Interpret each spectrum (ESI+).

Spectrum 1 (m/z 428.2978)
1. 57.0695;4 <C4H9+>
2. 87.0435;6 <C4H7O2+>
3. 117.0541;100 <C5H9O3+>
4. 121.0643;8 <C8H9O+>
5. 161.0805;4 <C7H13O4+>
6. 165.0905;17 <C10H13O2+>
7. 221.1163;6 <C13H17O3+>
8. 233.1892;8 <C16H25O+>
9. 277.2153;14 <C18H29O2+>
10. 299.1478;12 <C15H23O6+>
ID: The ion is C23H42NO6+. Class: Benzene and substituted derivatives. Confidence 1.00. Eluted at 1175 s.

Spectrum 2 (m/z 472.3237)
1. 57.0695;4 <C4H9+>
2. 117.0541;100 <C5H9O3+>
3. 121.0643;12 <C8H9O+>
4. 147.0798;4 <C10H11O+>
5. 161.0803;11 <C7H13O4+>
6. 165.0904;20 <C10H13O2+>
7. 197.1165;6 <C11H17O3+>
8. 209.1163;11 <C12H17O3+>
9. 233.1891;15 <C16H25O+>
10. 277.2152;19 <C18H29O2+>
11. 343.1740;5 <C17H27O7+>
ID: Ion C25H46NO7+, likely [M+NH4]+ of C25H42O7; structure open. Class: Benzene and substituted derivatives. Confidence 0.98. Eluted at 1172 s.
Candidates for C25H42O7 [M+NH4]+, with the chance of each: COC(=O)COCCOCCOCCOCCOc1ccc(C(C)(C)CC(C)(C)C)cc1 (in silico) 0.21; CCCCCCCCc1ccc(OCCOCCOCCOCCOCC(=O)OC)cc1 0.04; something else 0.75

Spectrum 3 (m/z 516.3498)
1. 87.0434;4 <C4H7O2+>
2. 117.0540;100 <C5H9O3+>
3. 121.0643;9 <C8H9O+>
4. 133.0853;4
5. 147.0799;5 <C10H11O+>
6. 161.0802;12 <C7H13O4+>
7. 165.0903;17 <C10H13O2+>
8. 209.1164;7 <C12H17O3+>
9. 233.1890;17 <C16H25O+>
10. 277.2150;29 <C18H29O2+>
ID: Ion C27H50NO8+, likely [M+NH4]+ of C27H46O8; structure open. Class: Benzene and substituted derivatives. Confidence 0.99. Eluted at 1169 s.
Candidates for C27H46O8 [M+NH4]+, with the chance of each: COC(=O)COCCOCCOCCOCCOCCOc1ccc(C(C)(C)CC(C)(C)C)cc1 (in silico) 0.23; something else 0.77

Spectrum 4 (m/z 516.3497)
1. 117.0541;100 <C5H9O3+>
2. 121.0643;9 <C8H9O+>
3. 147.0799;5 <C10H11O+>
4. 161.0803;13 <C7H13O4+>
5. 165.0905;16 <C10H13O2+>
6. 209.1166;7 <C12H17O3+>
7. 233.1892;18 <C16H25O+>
8. 277.2153;29 <C18H29O2+>
ID: Ion C27H50NO8+, likely [M+NH4]+ of C27H46O8; structure open. Class: Benzene and substituted derivatives. Confidence 1.00. Eluted at 1168 s.
Candidates for C27H46O8 [M+NH4]+, with the chance of each: COC(=O)COCCOCCOCCOCCOCCOc1ccc(C(C)(C)CC(C)(C)C)cc1 (in silico) 0.23; something else 0.77

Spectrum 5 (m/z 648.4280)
1. 57.0695;4 <C4H9+>
2. 87.0435;6 <C4H7O2+>
3. 89.0592;4 <C4H9O2+>
4. 117.0541;100 <C5H9O3+>
5. 121.0642;6 <C8H9O+>
6. 133.0854;4 <C6H13O3+>
7. 147.0799;5 <C10H11O+>
8. 161.0803;13 <C7H13O4+>
9. 165.0904;9 <C10H13O2+>
10. 233.1891;20 <C16H25O+>
11. 277.2152;29 <C18H29O2+>
12. 278.2184;4
ID: Ion C33H62NO11+, likely [M+NH4]+ of C33H58O11; structure open. Class: Benzene and substituted derivatives. Confidence 0.99. Eluted at 1160 s.
Candidates for C33H58O11 [M+NH4]+, with the chance of each: COC(=O)COCCOCCOCCOCCOCCOCCOCCOCCOc1ccc(C(C)(C)CC(C)(C)C)cc1 (in silico) 0.19; CCCCCCCCc1ccc(OCCOCCOCCOCCOCCOCCOCCOCCOCC(=O)OC)cc1 0.04; something else 0.77

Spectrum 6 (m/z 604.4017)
1. 57.0695;5 <C4H9+>
2. 87.0436;6 <C4H7O2+>
3. 117.0541;100 <C5H9O3+>
4. 121.0643;6 <C8H9O+>
5. 147.0800;6 <C10H11O+>
6. 161.0803;13 <C7H13O4+>
7. 165.0904;11 <C10H13O2+>
8. 209.1162;4 <C12H17O3+>
9. 233.1892;21 <C16H25O+>
10. 277.2152;31 <C18H29O2+>
ID: Ion C31H58NO10+, likely [M+NH4]+ of C31H54O10; structure open. Class: Benzene and substituted derivatives. Confidence 1.00. Eluted at 1162 s.
Candidates for C31H54O10 [M+NH4]+, with the chance of each: COC(=O)COCCOCCOCCOCCOCCOCCOCCOc1ccc(C(C)(C)CC(C)(C)C)cc1 (in silico) 0.17; CCCCCCCCc1ccc(OCCOCCOCCOCCOCCOCCOCCOCC(=O)OC)cc1 0.10; something else 0.73

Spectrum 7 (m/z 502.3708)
1. 57.0695;6 <C4H9+>
2. 71.0851;27 <C5H11+>
3. 85.1007;26 <C6H13+>
4. 87.0436;7 <C4H7O2+>
5. 89.0592;89
6. 107.0697;8 <C4H11O3+>
7. 121.0643;48 <C8H9O+>
8. 130.0859;6
9. 133.0855;100
10. 139.0748;4 <C8H11O2+>
11. 147.0800;13 <C10H11O+>
12. 149.0954;4 <C10H13O+>
13. 163.1109;4 <C11H15O+>
14. 165.0905;66 <C10H13O2+>
15. 177.1116;25
16. 209.1165;27 <C12H17O3+>
17. 247.2048;55 <C17H27O+>
18. 271.1534;7 <C14H23O5+>
19. 273.2198;4 <C19H29O+>
20. 291.2310;86
21. 315.1791;6 <C16H27O6+>
22. 359.2052;27 <C18H31O7+>
ID: The ion is C27H52NO7+. Class: Benzene and substituted derivatives. Confidence 1.00. Eluted at 1153 s.

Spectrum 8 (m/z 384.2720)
1. 57.0695;6 <C4H9+>
2. 117.0541;100 <C5H9O3+>
3. 121.0642;6 <C8H9O+>
4. 133.0643;6 <C9H9O+>
5. 149.0956;13 <C10H13O+>
6. 177.0904;20 <C11H13O2+>
7. 255.1218;36 <C13H19O5+>
ID: The ion is C21H38NO5+. Class: Benzene and substituted derivatives. Confidence 1.00. Eluted at 1178 s.

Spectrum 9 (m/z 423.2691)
1. 81.0695;3 <C6H9+>
2. 83.0849;4 <C6H11+>
3. 89.0596;3
4. 93.0697;3 <C7H9+>
5. 95.0852;6 <C7H11+>
6. 97.1005;4 <C7H13+>
7. 107.0854;3 <C8H11+>
8. 109.1009;4 <C8H13+>
9. 111.1165;3 <C8H15+>
10. 121.1006;3 <C9H13+>
11. 123.1164;4 <C9H15+>
12. 133.0860;3
13. 133.1011;3 <C10H13+>
14. 137.1323;2 <C10H17+>
15. 147.1162;3 <C11H15+>
16. 151.1117;3 <C10H15O+>
17. 173.0955;4 <C12H13O+>
18. 187.1116;2 <C13H15O+>
19. 211.1482;2 <C16H19+>
20. 245.2272;2
21. 267.1743;3 <C19H23O+>
22. 268.1798;5
23. 269.1887;3 <C19H25O+>
24. 303.2285;21 <C18H32NaO2+>
25. 321.2390;4 <C18H34NaO3+>
26. 363.2494;47 <C20H36NaO4+>
27. 405.2787;5
28. 423.2719;100 <C22H40NaO6+ precursor>
ID: Ion C22H40NaO6+, likely [M+Na]+ of C22H40O6; structure open. Confidence 0.96. Eluted at 1175 s.

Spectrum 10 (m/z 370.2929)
1. 57.0696;7 <C4H9+>
2. 71.0851;35 <C5H11+>
3. 85.1007;29 <C6H13+>
4. 89.0592;29
5. 121.0643;65 <C8H9O+>
6. 133.0855;28
7. 139.0749;14 <C8H11O2+>
8. 147.0797;5 <C10H11O+>
9. 165.0905;90 <C10H13O2+>
10. 183.1012;5 <C10H15O3+>
11. 209.1165;5
12. 227.1270;100 <C12H19O4+>
ID: Ion C21H40NO4+, likely [M+NH4]+ of C21H36O4; structure open. Class: Phenol ethers. Confidence 0.98. Eluted at 1151 s.
Candidates for C21H36O4 [M+NH4]+, with the chance of each: CCCCCCC(C)(C)c1ccc(OCCOCCOCCO)cc1 0.29; something else 0.71

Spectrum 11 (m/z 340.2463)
1. 57.0696;12 <C4H9+>
2. 117.0542;100 <C5H9O3+>
3. 151.0750;37 <C9H11O2+>
4. 209.1636;5
5. 211.0958;65 <C11H15O4+>
6. 227.1737;5
7. 309.1509;8
8. 322.2484;36
ID: Ion C19H34NO4+, likely [M+NH4]+ of C19H30O4; structure open. Class: Benzene and substituted derivatives. Confidence 0.97. Eluted at 1183 s.
Candidates for C19H30O4 [M+NH4]+, with the chance of each: COC(=O)COCCOc1ccc(C(C)(C)CC(C)(C)C)cc1 (in silico) 0.07; methyl 2-[2-[4-(2-methylheptan-2-yl)phenoxy]ethoxy]acetate, CCCCCC(C)(C)c1ccc(OCCOCC(=O)OC)cc1 0.03; something else 0.90

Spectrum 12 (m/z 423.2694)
1. 83.0097;3 <C2H4NaO2+>
2. 83.0851;4 <C6H11+>
3. 97.1008;5 <C7H13+>
4. 109.1006;4 <C8H13+>
5. 245.2252;4 <C18H29+>
6. 263.2360;5 <C18H31O+>
7. 281.2462;5 <C18H33O2+>
8. 303.2285;67 <C18H32NaO2+>
9. 321.2401;3
10. 341.2675;9 <C20H37O4+>
11. 363.2494;69 <C20H36NaO4+>
12. 423.2711;100 <C22H40NaO6+ precursor>
ID: Ion C22H40NaO6+, likely [M+Na]+ of C22H40O6; structure open. Class: Fatty Acyls. Confidence 0.97. Eluted at 1188 s.

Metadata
Source given for the study: environmental samples
Mass spectrometer: LTQ Orbitrap Elite
Study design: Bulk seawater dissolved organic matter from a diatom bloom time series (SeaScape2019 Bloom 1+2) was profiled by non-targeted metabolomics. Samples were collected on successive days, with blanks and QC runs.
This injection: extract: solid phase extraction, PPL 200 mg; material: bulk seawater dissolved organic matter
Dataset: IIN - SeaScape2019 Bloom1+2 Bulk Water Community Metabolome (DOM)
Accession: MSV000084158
